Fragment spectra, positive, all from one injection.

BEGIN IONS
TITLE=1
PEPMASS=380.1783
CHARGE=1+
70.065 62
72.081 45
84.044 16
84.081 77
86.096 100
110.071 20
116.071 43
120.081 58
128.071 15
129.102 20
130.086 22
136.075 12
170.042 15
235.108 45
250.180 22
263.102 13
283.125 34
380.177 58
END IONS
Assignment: Ion C16H27N3NaO6+, likely [M+Na]+ of C16H27N3O6; structure open. Class: Carboxylic acids and derivatives. This ion alone may not settle the call. RT = 2.1 min.
Annotated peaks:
70.065 C4H8N+
72.081 C4H10N+
84.044 C4H6NO+
84.081 C5H10N+
86.096 C5H12N+
110.071 C5H8N3+
116.071 C5H10NO2+
120.081 C8H10N+
128.071 C6H10NO2+
129.102 C6H13N2O+
130.086 C6H12NO2+
136.075 C8H10NO+
170.042 C5H9NNaO4+
235.108 C12H15N2O3+
250.180 C15H24NO2+
263.102 C13H15N2O4+
283.125 C11H20N2NaO5+ loss of C5H7NO
380.177 C16H27N3NaO6+ (precursor)

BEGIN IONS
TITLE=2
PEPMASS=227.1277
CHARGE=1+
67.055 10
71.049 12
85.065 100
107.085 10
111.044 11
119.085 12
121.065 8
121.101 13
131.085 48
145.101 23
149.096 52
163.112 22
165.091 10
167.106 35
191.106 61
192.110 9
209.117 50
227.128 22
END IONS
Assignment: Level 3: C12H18O4 | [M+H]+ | 12-hydroxyjasmonic acid or isomer | C1(=O)CCC(CC(=O)O)C1CC=CCCO. Class: Fatty Acyls. RT = 2.1 min.
Annotated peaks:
67.055 C5H7+
71.049 C4H7O+
85.065 C5H9O+
111.044 C6H7O2+
119.085 C9H11+
131.085 C10H11+ loss of C2H8O4
145.101 C11H13+ loss of CH6O4
149.096 C10H13O+ loss of C2H6O3
163.112 C11H15O+ loss of CH2O2 + H2O
165.091 C10H13O2+ loss of C2H6O2
167.106 C10H15O2+ loss of C2H4O2
191.106 C12H15O2+ loss of 2 H2O
209.117 C12H17O3+ loss of H2O
227.128 C12H19O4+ (precursor)

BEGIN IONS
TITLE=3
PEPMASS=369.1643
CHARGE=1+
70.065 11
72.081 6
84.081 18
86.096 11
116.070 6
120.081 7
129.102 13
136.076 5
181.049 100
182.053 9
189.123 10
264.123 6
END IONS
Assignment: Ion C17H25N2O7+, likely [M+H]+ of C17H24N2O7; structure open. Class: Carboxylic acids and derivatives. RT = 2.2 min.
Structure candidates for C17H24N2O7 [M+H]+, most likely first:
COc1cc(C(=O)NCCCCC(NC(C)=O)C(=O)O)cc(OC)c1O (in silico) 0.21
other 0.79
Annotated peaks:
70.065 C4H8N+
72.081 C4H10N+
84.081 C5H10N+
86.096 C5H12N+
116.070 C5H10NO2+
120.081 C8H10N+
129.102 C6H13N2O+
136.076 C8H10NO+
181.049 C9H9O4+
189.123 C8H17N2O3+
264.123 C14H18NO4+

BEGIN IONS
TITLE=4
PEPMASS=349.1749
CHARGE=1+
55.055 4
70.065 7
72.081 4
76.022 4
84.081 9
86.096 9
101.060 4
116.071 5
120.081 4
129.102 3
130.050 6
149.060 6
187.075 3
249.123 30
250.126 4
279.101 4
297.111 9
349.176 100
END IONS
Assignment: The ion is C18H25N2O5+. Class: Carboxylic acids and derivatives. RT = 2.2 min.
Annotated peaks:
55.055 C4H7+
70.065 C4H8N+
72.081 C4H10N+
84.081 C5H10N+
86.096 C5H12N+
101.060 C5H9O2+
116.071 C5H10NO2+
120.081 C8H10N+
129.102 C6H13N2O+
130.050 C5H8NO3+
149.060 C9H9O2+
187.075 C12H11O2+
249.123 C13H17N2O3+
349.176 C18H25N2O5+ (precursor)

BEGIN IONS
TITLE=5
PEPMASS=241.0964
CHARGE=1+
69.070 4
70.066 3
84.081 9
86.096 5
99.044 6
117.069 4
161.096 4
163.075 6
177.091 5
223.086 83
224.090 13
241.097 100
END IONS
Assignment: Ion C14H13N2O2+, likely [M+H]+ of C14H12N2O2; structure open. RT = 2.2 min.
Annotated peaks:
70.066 C4H8N+
99.044 C5H7O2+
117.069 C9H9+
163.075 C10H11O2+ loss of C4H2N2
223.086 C14H11N2O+ loss of H2O
241.097 C14H13N2O2+ (precursor)

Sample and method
Species: Mus musculus
MS platform: Q Exactive
Run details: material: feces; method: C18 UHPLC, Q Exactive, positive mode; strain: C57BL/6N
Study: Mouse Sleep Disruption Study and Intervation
Keywords: Sleep Disruption
